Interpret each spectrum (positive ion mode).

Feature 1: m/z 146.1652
1) 58.0656		6 <C3H8N+ (C4H12N2 lost)>
2) 72.0810		100 <C4H10N+ (C3H10N2 lost)>
3) 75.0919		7 <C3H11N2+ (C4H9N lost)>
4) 84.0809		39
5) 87.0441		5
6) 112.1120		26
7) 128.0192		9
8) 129.1385		15 <C7H17N2+ (NH3 lost)>
9) 130.0862		14
10) 146.1651		13 <C7H20N3+ (precursor)>
Level 2: spermidine | C7H19N3 | [M+H]+ | NCCCCNCCCN. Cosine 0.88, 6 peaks. RT = 0.2 min

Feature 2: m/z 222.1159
1) 55.0547		5 <C4H7+>
2) 56.0499		10 <C3H6N+>
3) 61.0111		29 <C2H5S+>
4) 70.0655		6 <C4H8N+>
5) 83.0493		4 <C5H7O+>
6) 84.0808		3 <C5H10N+>
7) 85.0285		5 <C4H5O2+>
8) 95.0857		3 <C7H11+>
9) 101.0597		20 <C5H9O2+>
10) 104.0529		6 <C4H10NS+>
11) 105.0369		40 <C4H9OS+>
12) 110.0963		8 <C7H12N+>
13) 122.0635		4 <C4H12NOS+>
14) 138.0913		60 <C8H12NO+ (CH8O2S lost)>
15) 145.0495		22
16) 150.0585		3 <C5H12NO2S+ (C4H8O lost)>
17) 156.1020		54 <C8H14NO2+ (CH6OS lost)>
18) 157.1054		3
19) 186.0947		4 <C9H16NOS+ (2 H2O lost)>
20) 204.1053		22 <C9H18NO2S+ (H2O lost)>
21) 205.0532		5
22) 222.1159		100 <C9H20NO3S+ (precursor)>
C9H20NO3S+; most likely C9H19NO3S as [M+H]+. No structure assigned. (p = 0.97). RT = 0.4 min

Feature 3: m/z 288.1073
1) 70.0654		9 <C4H8N+>
2) 72.0810		12 <C4H10N+>
3) 81.0700		20 <C6H9+>
4) 90.0550		13 <C3H8NO2+>
5) 109.0649		4 <C7H9O+>
6) 139.0388		6 <C7H7O3+>
7) 153.0547		33 <C8H9O3+>
8) 171.0653		60 <C8H11O4+>
9) 171.1495		7
10) 175.1191		8
11) 181.0496		7 <C9H9O4+>
12) 199.0601		100 <C9H11O5+ (C3H7NO2 lost)>
13) 200.0629		4
14) 224.0917		13 <C11H14NO4+ (CH2O2 + H2O lost)>
15) 242.1018		6 <C11H16NO5+ (CH2O2 lost)>
16) 270.0979		4 <C12H16NO6+ (H2O lost)>
C12H18NO7+; most likely C12H17NO7 as [M+H]+. No structure assigned. (p = 0.96). RT = 0.4 min

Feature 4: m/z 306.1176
1) 81.0700		21 <C6H9+>
2) 90.0550		32 <C3H8NO2+>
3) 139.0390		10 <C7H7O3+>
4) 153.0547		38 <C8H9O3+>
5) 171.0652		57 <C8H11O4+>
6) 173.0433		5
7) 181.0494		9 <C9H9O4+>
8) 199.0601		100 <C9H11O5+>
9) 200.0636		5
10) 224.0918		34 <C11H14NO4+ (CH6O4 lost)>
11) 242.1025		9 <C11H16NO5+ (CH2O2 + H2O lost)>
12) 270.0975		7 <C12H16NO6+ (2 H2O lost)>
Ion formula C12H20NO8+; adduct and structure open. (p = 0.98). RT = 0.4 min

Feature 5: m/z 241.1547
1) 51.9064		1
2) 55.9647		1
3) 70.0655		2 <C4H8N+>
4) 83.0495		2 <C5H7O+>
5) 84.0808		8 <C5H10N+>
6) 89.0599		2
7) 97.0765		2 <C5H9N2+>
8) 101.0598		6 <C5H9O2+>
9) 110.0705		2
10) 112.0367		3
11) 122.0608		2 <C7H8NO+>
12) 129.1019		2 <C6H13N2O+>
13) 136.0755		2 <C8H10NO+>
14) 141.1027		19 <C7H13N2O+>
15) 149.0602		2 <C9H9O2+ (C3H12N2O lost)>
16) 150.0550		2
17) 151.0588		2
18) 194.0991		1
19) 195.1237		2
20) 196.1460		2
21) 224.0901		7
22) 241.1548		100 <C12H21N2O3+ (precursor)>
Ion formula C12H21N2O3+; adduct and structure open. (p = 0.99). RT = 0.5 min

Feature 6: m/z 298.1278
1) 70.0655		5 <C4H8N+>
2) 84.0809		6 <C5H10N+>
3) 87.0316		10
4) 91.0543		15 <C7H7+>
5) 120.0808		52 <C8H10N+>
6) 131.0491		4 <C9H7O+>
7) 131.0580		15
8) 132.0804		22 <C9H10N+>
9) 140.0682		5
10) 144.0808		4 <C10H10N+>
11) 152.0569		25
12) 156.0807		13 <C11H10N+>
13) 166.0869		12 <C9H12NO2+>
14) 178.0865		6 <C10H12NO2+>
15) 181.0966		6
16) 198.0912		13 <C13H12NO+>
17) 198.1598		5
18) 216.1021		19 <C13H14NO2+ (CH6O4 lost)>
19) 234.1125		88 <C13H16NO3+ (CH2O2 + H2O lost)>
20) 235.1162		6
21) 244.0968		5 <C14H14NO3+ (3 H2O lost)>
22) 252.1237		5 <C13H18NO4+ (CH2O2 lost)>
23) 262.1073		66 <C14H16NO4+ (2 H2O lost)>
24) 276.0760		16
25) 280.1177		100 <C14H18NO5+ (H2O lost)>
26) 281.1204		5
C14H20NO6+; most likely C14H19NO6 as [M+H]+. No structure assigned. (p = 0.96). RT = 0.5 min.
Chance of each structure for C14H19NO6 [M+H]+: O=C(O)C(Cc1ccccc1)NCC1(O)OCC(O)C1O, p=0.24 | O=C(O)C(Cc1ccccc1)NCC(=O)C(O)C(O)CO, p=0.19 | other, p=0.57

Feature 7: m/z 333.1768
1) 60.0448		28 <C2H6NO+>
2) 72.0810		11 <C4H10N+>
3) 84.0811		11 <C5H10N+>
4) 86.0965		100 <C5H12N+>
5) 87.0553		11 <C3H7N2O+>
6) 88.0711		6
7) 125.0791		6
8) 132.1021		6 <C6H14NO2+>
9) 136.0752		7 <C8H10NO+>
10) 157.0608		14 <C6H9N2O3+>
11) 167.1176		8 <C9H15N2O+>
12) 174.0868		9 <C6H12N3O3+>
13) 183.1125		8 <C9H15N2O2+>
14) 185.1644		16 <C10H21N2O+>
15) 202.0823		40 <C7H12N3O4+>
16) 213.1256		10
17) 243.1320		8
C13H25N4O6+; most likely C13H24N4O6 as [M+H]+. No structure assigned. (p = 0.95). RT = 0.6 min

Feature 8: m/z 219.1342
1) 55.0546		5 <C4H7+>
2) 60.0448		100 <C2H6NO+>
3) 65.0770		5
4) 70.0654		24 <C4H8N+>
5) 71.0496		10 <C4H7O+>
6) 72.0811		28 <C4H10N+>
7) 84.0446		24 <C4H6NO+>
8) 84.0807		6 <C5H10N+>
9) 86.0966		68 <C5H12N+>
10) 90.0552		41 <C3H8NO2+>
11) 100.0758		6 <C5H10NO+>
12) 130.0500		39 <C5H8NO3+ (C4H11NO lost)>
13) 132.1020		85 <C6H14NO2+ (C3H5NO2 lost)>
14) 139.0753		11 <C8H11O2+ (CH8N2O2 lost)>
15) 148.0606		43 <C5H10NO4+ (C4H9N lost)>
16) 167.0706		10
17) 172.9418		11
18) 173.1290		36 <C8H17N2O2+ (CH2O2 lost)>
19) 182.0811		8
20) 183.1005		7
21) 190.9525		22
22) 201.1242		8 <C9H17N2O3+ (H2O lost)>
23) 219.1340		14 <C9H19N2O4+ (precursor)>
C9H19N2O4+; most likely C9H18N2O4 as [M+H]+. No structure assigned. (p = 0.96). RT = 0.6 min

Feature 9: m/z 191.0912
1) 69.0338		11 <C4H5O+>
2) 87.0441		100 <C4H7O2+>
3) 105.0546		18 <C4H9O3+ (C4H6O2 lost)>
4) 139.9820		4
5) 162.0549		18
6) 163.0583		6
7) 167.9772		7
C8H15O5+; most likely C8H14O5 as [M+H]+. No structure assigned. (p = 0.94). RT = 1.5 min.
Chance of each structure for C8H14O5 [M+H]+: CC(O)CC(=O)OC(C)CC(=O)O, p=0.26 | other, p=0.74

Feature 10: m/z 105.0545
1) 56.9651		13
2) 58.0656		19
3) 60.9581		19
4) 69.0337		16 <C4H5O+ (2 H2O lost)>
5) 81.0144		6
6) 84.9597		7
7) 87.0441		100 <C4H7O2+ (H2O lost)>
8) 90.0196		10
C4H9O3+; most likely C4H8O3 as [M+H]+. No structure assigned. (p = 0.99). RT = 1.5 min.
Chance of each structure for C4H8O3 [M+H]+: 4-Hydroxybutyric acid, O=C(O)CCCO, p=0.19 | 3-hydroxybutyric acid, CC(O)CC(=O)O, p=0.14 | other, p=0.67

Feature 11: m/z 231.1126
1) 72.0810		23 <C4H10N+>
2) 86.0965		13
3) 144.0807		100 <C10H10N+ (C3H5NO2 lost)>
4) 146.0964		20 <C10H12N+ (C3H3NO2 lost)>
5) 158.0961		5 <C11H12N+ (C2H3NO2 lost)>
6) 185.1073		6 <C12H13N2+ (CH2O2 lost)>
7) 202.0861		11 <C12H12NO2+ (CH3N lost)>
8) 231.1131		19 <C13H15N2O2+ (precursor)>
C13H15N2O2+; most likely C13H14N2O2 as [M+H]+. No structure assigned. (p = 0.95). RT = 1.6 min.
Chance of each structure for C13H14N2O2 [M+H]+: CN1Cc2[nH]c3ccccc3c2CC1C(=O)O, p=0.15 | Cc1cccc2c3c([nH]c12)CNC(C(=O)O)C3, p=0.06 | Cc1ccc2[nH]c3c(c2c1)CC(C(=O)O)NC3, p=0.05 | other, p=0.74

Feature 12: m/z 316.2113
1) 81.0699		4 <C6H9+>
2) 86.0963		4 <C5H12N+>
3) 102.0913		100 <C5H12NO+>
4) 123.1167		25 <C9H15+>
5) 316.2117		50 <C16H30NO5+ (precursor)>
C16H30NO5+; most likely C16H29NO5 as [M+H]+. No structure assigned. Class: Fatty Acyls. (p = 0.89). RT = 1.9 min.
Chance of each structure for C16H29NO5 [M+H]+: COC(=O)CCC(=O)OCCN1C(C)(C)CC(O)CC1(C)C, p=0.11 | CC1(C)CC(OC(=O)CCCC(=O)O)CC(C)(C)N1CCO (in silico), p=0.03 | COC(=O)CCC(=O)OC1CC(C)(C)N(CCO)C(C)(C)C1 (in silico), p=0.03 | other, p=0.83

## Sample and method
Organism or sample type: Rattus norvegicus
MS platform: maXis
Sample metadata: method: C18 reverse-phase LC-MS/MS, positive polarity; material: feces
Data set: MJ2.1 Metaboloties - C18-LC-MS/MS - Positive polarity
Keywords: MJ2.1 metabolites
Repository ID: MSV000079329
